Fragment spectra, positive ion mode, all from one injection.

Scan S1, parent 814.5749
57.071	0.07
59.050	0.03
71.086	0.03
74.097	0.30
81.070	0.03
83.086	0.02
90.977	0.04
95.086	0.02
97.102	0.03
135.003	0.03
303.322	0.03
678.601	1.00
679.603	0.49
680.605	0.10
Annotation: Not annotated. Elutes at 777 s.

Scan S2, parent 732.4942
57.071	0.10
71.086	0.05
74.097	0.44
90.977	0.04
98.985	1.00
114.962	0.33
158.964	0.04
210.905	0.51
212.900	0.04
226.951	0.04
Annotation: Not annotated. Elutes at 777 s.

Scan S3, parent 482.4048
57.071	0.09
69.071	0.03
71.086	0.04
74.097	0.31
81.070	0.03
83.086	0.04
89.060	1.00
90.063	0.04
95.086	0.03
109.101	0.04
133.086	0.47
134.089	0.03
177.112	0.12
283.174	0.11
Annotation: Ion formula C25H56NO7+; adduct and structure open. Likely class: Organooxygen compounds. Estimated probability 0.95. Elutes at 777 s.
Annotated peaks: 57.071 C4H9+; 83.086 C6H11+; 109.101 C8H13+

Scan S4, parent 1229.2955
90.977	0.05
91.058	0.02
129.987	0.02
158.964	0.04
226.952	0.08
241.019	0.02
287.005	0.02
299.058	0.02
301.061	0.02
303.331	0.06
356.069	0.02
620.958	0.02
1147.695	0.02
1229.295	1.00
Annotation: Not annotated. Elutes at 779 s.

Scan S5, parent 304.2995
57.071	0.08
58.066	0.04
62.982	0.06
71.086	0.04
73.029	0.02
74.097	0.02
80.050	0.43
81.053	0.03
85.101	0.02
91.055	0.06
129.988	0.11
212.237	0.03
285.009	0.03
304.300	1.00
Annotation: [M]+ of C21H38N: Cetylpyridinium, CCCCCCCCCCCCCCCC[n+]1ccccc1, or an isomer much like it. Likely class: Pyridines and derivatives. Estimated probability 0.92. Elutes at 779 s.
Annotated peaks: 57.071 C4H9+; 58.066 C3H8N+; 71.086 C5H11+; 74.097 C4H12N+; 80.050 C5H6N+; 85.101 C6H13+; 91.055 C7H7+; 212.237 C14H30N+; 304.300 C21H38N+ (precursor)
Candidates for C21H38N [M]+, with the chance of each: Cetylpyridinium, CCCCCCCCCCCCCCCC[n+]1ccccc1 0.92; none of these 0.08

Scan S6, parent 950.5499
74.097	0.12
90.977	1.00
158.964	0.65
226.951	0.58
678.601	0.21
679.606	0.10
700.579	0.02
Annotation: No confident match or formula. Elutes at 780 s.

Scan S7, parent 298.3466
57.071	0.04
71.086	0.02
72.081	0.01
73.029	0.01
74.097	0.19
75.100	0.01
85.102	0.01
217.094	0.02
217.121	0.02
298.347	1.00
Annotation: Ion formula C20H44N+; adduct and structure open. Likely class: Organonitrogen compounds. Estimated probability 1.00. Elutes at 781 s.
Annotated peaks: 57.071 C4H9+; 71.086 C5H11+; 72.081 C4H10N+; 74.097 C4H12N+; 85.102 C6H13+; 298.347 C20H44N+ (precursor)

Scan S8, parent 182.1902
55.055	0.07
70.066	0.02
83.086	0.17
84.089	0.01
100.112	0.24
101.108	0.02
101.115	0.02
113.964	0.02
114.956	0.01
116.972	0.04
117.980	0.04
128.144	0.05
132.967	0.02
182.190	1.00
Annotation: Ion formula C12H24N+; adduct and structure open. Likely class: Organonitrogen compounds. Estimated probability 1.00. Elutes at 782 s.
Annotated peaks: 55.055 C4H7+; 70.066 C4H8N+; 83.086 C6H11+; 100.112 C6H14N+; 128.144 C8H18N+; 182.190 C12H24N+ (precursor)

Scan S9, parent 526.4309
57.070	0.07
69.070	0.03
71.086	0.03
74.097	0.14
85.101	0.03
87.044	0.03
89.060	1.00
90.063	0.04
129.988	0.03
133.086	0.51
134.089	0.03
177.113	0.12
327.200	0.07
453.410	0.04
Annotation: Ion C27H60NO8+, likely [M+NH4]+ of C27H56O8; structure open. Likely class: Organooxygen compounds. Estimated probability 0.94. Elutes at 782 s.
Annotated peaks: 57.070 C4H9+
Candidates for C27H56O8 [M+NH4]+, with the chance of each: CCCCCCCCCCCCCOCCOCCOCCOCCOCCOCCOCCO 0.19; CCCCCCCCCCCC(C)OCCOCCOCCOCCOCCOCCOCCO (in silico) 0.10; none of these 0.71

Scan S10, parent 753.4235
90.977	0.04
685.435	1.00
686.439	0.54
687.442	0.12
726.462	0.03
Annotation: Not annotated. Elutes at 785 s.

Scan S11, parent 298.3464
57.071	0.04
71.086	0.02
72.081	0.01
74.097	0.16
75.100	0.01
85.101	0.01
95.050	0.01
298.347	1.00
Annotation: Ion formula C20H44N+; adduct and structure open. Likely class: Organonitrogen compounds. Estimated probability 1.00. Elutes at 787 s.
Annotated peaks: 57.071 C4H9+; 71.086 C5H11+; 72.081 C4H10N+; 74.097 C4H12N+; 85.101 C6H13+; 298.347 C20H44N+ (precursor)

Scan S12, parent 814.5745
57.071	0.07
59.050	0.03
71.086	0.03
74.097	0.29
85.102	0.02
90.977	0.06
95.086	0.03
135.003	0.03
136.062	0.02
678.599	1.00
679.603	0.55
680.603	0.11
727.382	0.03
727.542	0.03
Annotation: No annotation. Elutes at 788 s.

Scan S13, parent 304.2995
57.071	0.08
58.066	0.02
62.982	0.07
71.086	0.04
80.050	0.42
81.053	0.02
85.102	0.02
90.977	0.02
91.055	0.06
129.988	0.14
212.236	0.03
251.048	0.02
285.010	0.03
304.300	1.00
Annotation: [M]+ of C21H38N: Cetylpyridinium, CCCCCCCCCCCCCCCC[n+]1ccccc1, or an isomer much like it. Likely class: Pyridines and derivatives. Estimated probability 0.93. Elutes at 789 s.
Annotated peaks: 57.071 C4H9+; 58.066 C3H8N+; 71.086 C5H11+; 80.050 C5H6N+; 85.102 C6H13+; 91.055 C7H7+; 304.300 C21H38N+ (precursor)
Candidates for C21H38N [M]+, with the chance of each: Cetylpyridinium, CCCCCCCCCCCCCCCC[n+]1ccccc1 0.93; none of these 0.07

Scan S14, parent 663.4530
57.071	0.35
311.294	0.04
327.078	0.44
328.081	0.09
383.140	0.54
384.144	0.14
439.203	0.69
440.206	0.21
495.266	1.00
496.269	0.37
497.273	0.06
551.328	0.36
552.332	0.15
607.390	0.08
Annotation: Tentative: Tris(2,4-di-tert-butylphenyl)phosphate (C42H63O4P, [M+H]+), CC(C)(C)c1ccc(OP(=O)(Oc2ccc(C(C)(C)C)cc2C(C)(C)C)Oc2ccc(C(C)(C)C)cc2C(C)(C)C)c(C(C)(C)C)c1, or a close isomer. Belongs to Organic acids and derivatives / Organic phosphoric acids and derivatives. Elutes at 789 s.
Annotated peaks: 327.078 C18H16O4P+; 383.140 C22H24O4P+; 439.203 C26H32O4P+; 495.266 C30H40O4P+; 551.328 C34H48O4P+; 607.390 C38H56O4P+

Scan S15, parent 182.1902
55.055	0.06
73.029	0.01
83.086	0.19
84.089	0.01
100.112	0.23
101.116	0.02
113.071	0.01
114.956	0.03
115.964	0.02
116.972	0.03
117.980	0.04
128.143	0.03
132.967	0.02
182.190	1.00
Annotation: Ion formula C12H24N+; adduct and structure open. Estimated probability 1.00. Elutes at 791 s.
Annotated peaks: 55.055 C4H7+; 83.086 C6H11+; 100.112 C6H14N+; 128.143 C8H18N+; 182.190 C12H24N+ (precursor)

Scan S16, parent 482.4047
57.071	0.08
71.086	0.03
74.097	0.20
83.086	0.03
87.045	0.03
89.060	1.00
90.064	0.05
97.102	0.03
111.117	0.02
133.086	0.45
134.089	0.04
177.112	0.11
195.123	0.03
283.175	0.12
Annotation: Ion formula C25H56NO7+; adduct and structure open. Estimated probability 0.95. Elutes at 791 s.
Annotated peaks: 57.071 C4H9+; 283.175 C12H27O7+

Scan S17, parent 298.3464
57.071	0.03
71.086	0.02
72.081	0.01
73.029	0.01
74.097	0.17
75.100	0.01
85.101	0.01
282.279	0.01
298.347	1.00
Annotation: Ion formula C20H44N+; adduct and structure open. Estimated probability 1.00. Elutes at 792 s.
Annotated peaks: 57.071 C4H9+; 71.086 C5H11+; 72.081 C4H10N+; 74.097 C4H12N+; 85.101 C6H13+; 298.347 C20H44N+ (precursor)

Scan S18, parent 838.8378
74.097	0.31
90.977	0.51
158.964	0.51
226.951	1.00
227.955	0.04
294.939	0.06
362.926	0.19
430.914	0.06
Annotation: Not annotated. Elutes at 794 s.

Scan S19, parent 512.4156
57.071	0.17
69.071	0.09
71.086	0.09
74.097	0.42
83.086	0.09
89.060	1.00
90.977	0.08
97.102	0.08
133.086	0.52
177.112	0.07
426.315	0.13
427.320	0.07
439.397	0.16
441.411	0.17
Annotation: Ion formula C26H58NO8+; adduct and structure open. Likely class: Organooxygen compounds. Estimated probability 0.95. Elutes at 795 s.
Annotated peaks: 57.071 C4H9+; 69.071 C5H9+; 71.086 C5H11+; 83.086 C6H11+; 89.060 C4H9O2+; 97.102 C7H13+; 177.112 C8H17O4+

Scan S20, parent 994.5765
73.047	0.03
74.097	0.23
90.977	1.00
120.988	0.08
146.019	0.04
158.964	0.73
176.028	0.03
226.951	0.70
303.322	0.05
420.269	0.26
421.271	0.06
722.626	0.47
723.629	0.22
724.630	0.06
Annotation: Unknown. Elutes at 796 s.

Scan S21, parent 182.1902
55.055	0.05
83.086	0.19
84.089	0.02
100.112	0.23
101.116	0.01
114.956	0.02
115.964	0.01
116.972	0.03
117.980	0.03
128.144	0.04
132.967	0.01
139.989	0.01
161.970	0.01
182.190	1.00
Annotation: Ion formula C12H24N+; adduct and structure open. Likely class: Organonitrogen compounds. Estimated probability 1.00. Elutes at 797 s.
Annotated peaks: 55.055 C4H7+; 83.086 C6H11+; 100.112 C6H14N+; 128.144 C8H18N+; 182.190 C12H24N+ (precursor)

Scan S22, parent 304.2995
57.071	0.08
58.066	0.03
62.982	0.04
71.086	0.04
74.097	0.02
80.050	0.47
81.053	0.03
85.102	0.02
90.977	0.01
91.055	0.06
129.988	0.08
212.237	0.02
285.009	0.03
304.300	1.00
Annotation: [M]+ of C21H38N: Cetylpyridinium, CCCCCCCCCCCCCCCC[n+]1ccccc1, or an isomer much like it. Likely class: Pyridines and derivatives. Estimated probability 0.93. Elutes at 797 s.
Annotated peaks: 57.071 C4H9+; 58.066 C3H8N+; 71.086 C5H11+; 80.050 C5H6N+; 91.055 C7H7+; 304.300 C21H38N+ (precursor)
Candidates for C21H38N [M]+, with the chance of each: Cetylpyridinium, CCCCCCCCCCCCCCCC[n+]1ccccc1 0.93; none of these 0.07

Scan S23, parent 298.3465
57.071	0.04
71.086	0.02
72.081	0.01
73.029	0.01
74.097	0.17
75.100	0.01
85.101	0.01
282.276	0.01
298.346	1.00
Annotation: Ion formula C20H44N+; adduct and structure open. Likely class: Organonitrogen compounds. Estimated probability 1.00. Elutes at 798 s.
Annotated peaks: 57.071 C4H9+; 71.086 C5H11+; 72.081 C4H10N+; 74.097 C4H12N+; 85.101 C6H13+; 298.346 C20H44N+ (precursor)

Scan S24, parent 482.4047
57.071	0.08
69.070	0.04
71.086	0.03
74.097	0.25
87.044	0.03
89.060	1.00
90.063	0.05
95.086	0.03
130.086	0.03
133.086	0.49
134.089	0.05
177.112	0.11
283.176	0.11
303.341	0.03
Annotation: Ion formula C25H56NO7+; adduct and structure open. Likely class: Organooxygen compounds. Estimated probability 0.95. Elutes at 798 s.
Annotated peaks: 57.071 C4H9+; 283.176 C12H27O7+

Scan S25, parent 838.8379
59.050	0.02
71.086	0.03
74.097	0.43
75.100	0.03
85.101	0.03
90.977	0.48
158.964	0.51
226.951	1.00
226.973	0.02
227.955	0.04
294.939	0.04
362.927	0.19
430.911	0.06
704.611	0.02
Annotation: No confident match or formula. Elutes at 800 s.

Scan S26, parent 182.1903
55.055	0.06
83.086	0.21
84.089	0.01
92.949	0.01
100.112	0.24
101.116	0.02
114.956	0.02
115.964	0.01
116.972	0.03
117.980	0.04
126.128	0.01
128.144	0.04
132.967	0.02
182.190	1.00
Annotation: Ion formula C12H24N+; adduct and structure open. Likely class: Organonitrogen compounds. Estimated probability 1.00. Elutes at 802 s.
Annotated peaks: 55.055 C4H7+; 83.086 C6H11+; 100.112 C6H14N+; 126.128 C8H16N+; 128.144 C8H18N+; 182.190 C12H24N+ (precursor)

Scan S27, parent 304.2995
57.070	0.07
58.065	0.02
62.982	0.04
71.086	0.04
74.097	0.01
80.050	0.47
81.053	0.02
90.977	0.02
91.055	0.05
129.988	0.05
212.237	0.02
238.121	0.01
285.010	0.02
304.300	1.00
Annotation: [M]+ of C21H38N: Cetylpyridinium, CCCCCCCCCCCCCCCC[n+]1ccccc1, or an isomer much like it. Likely class: Pyridines and derivatives. Estimated probability 0.93. Elutes at 802 s.
Annotated peaks: 57.070 C4H9+; 58.065 C3H8N+; 71.086 C5H11+; 80.050 C5H6N+; 91.055 C7H7+; 212.237 C14H30N+; 304.300 C21H38N+ (precursor)
Candidates for C21H38N [M]+, with the chance of each: Cetylpyridinium, CCCCCCCCCCCCCCCC[n+]1ccccc1 0.93; none of these 0.07

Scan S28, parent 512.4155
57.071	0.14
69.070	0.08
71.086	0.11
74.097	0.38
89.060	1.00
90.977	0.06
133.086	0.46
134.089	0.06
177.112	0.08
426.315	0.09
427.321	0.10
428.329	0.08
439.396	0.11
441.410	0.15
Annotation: Ion formula C26H58NO8+; adduct and structure open. Likely class: Organooxygen compounds. Estimated probability 0.95. Elutes at 803 s.
Annotated peaks: 57.071 C4H9+; 69.070 C5H9+; 71.086 C5H11+; 89.060 C4H9O2+; 177.112 C8H17O4+

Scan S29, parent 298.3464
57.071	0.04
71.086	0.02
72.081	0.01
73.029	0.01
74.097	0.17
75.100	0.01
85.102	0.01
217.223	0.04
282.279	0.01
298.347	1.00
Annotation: Ion formula C20H44N+; adduct and structure open. Likely class: Organonitrogen compounds. Estimated probability 1.00. Elutes at 804 s.
Annotated peaks: 57.071 C4H9+; 71.086 C5H11+; 72.081 C4H10N+; 74.097 C4H12N+; 85.102 C6H13+; 298.347 C20H44N+ (precursor)

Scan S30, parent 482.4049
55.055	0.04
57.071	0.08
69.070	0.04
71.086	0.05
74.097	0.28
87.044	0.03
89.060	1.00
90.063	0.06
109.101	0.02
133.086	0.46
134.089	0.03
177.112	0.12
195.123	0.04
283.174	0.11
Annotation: Ion formula C25H56NO7+; adduct and structure open. Estimated probability 0.95. Elutes at 805 s.
Annotated peaks: 57.071 C4H9+; 71.086 C5H11+

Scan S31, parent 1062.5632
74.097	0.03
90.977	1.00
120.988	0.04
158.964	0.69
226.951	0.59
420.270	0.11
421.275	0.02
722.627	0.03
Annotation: No annotation. Elutes at 805 s.

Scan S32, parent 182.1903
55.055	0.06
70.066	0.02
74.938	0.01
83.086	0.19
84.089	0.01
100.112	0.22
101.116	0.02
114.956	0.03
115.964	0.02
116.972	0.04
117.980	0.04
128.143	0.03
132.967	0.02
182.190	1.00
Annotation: Ion formula C12H24N+; adduct and structure open. Likely class: Organonitrogen compounds. Estimated probability 1.00. Elutes at 808 s.
Annotated peaks: 55.055 C4H7+; 70.066 C4H8N+; 83.086 C6H11+; 100.112 C6H14N+; 128.143 C8H18N+; 182.190 C12H24N+ (precursor)

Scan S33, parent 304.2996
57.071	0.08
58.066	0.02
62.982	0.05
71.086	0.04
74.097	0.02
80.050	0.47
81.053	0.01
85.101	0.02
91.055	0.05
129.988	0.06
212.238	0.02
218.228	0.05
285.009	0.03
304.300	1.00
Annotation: [M]+ of C21H38N: Cetylpyridinium, CCCCCCCCCCCCCCCC[n+]1ccccc1, or an isomer much like it. Likely class: Pyridines and derivatives. Estimated probability 0.92. Elutes at 808 s.
Annotated peaks: 57.071 C4H9+; 71.086 C5H11+; 80.050 C5H6N+; 91.055 C7H7+; 212.238 C14H30N+; 304.300 C21H38N+ (precursor)
Candidates for C21H38N [M]+, with the chance of each: Cetylpyridinium, CCCCCCCCCCCCCCCC[n+]1ccccc1 0.92; none of these 0.08

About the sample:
Source given for the study: environmental samples
Instrument: Q Exactive HF
Preparation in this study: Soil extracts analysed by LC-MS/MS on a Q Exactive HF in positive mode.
Method: positive mode LC-MS/MS, Q Exactive HF
Material: forest soil
Setting: forest
Title: Tuebingen Forest Soil Meta-Metabolome
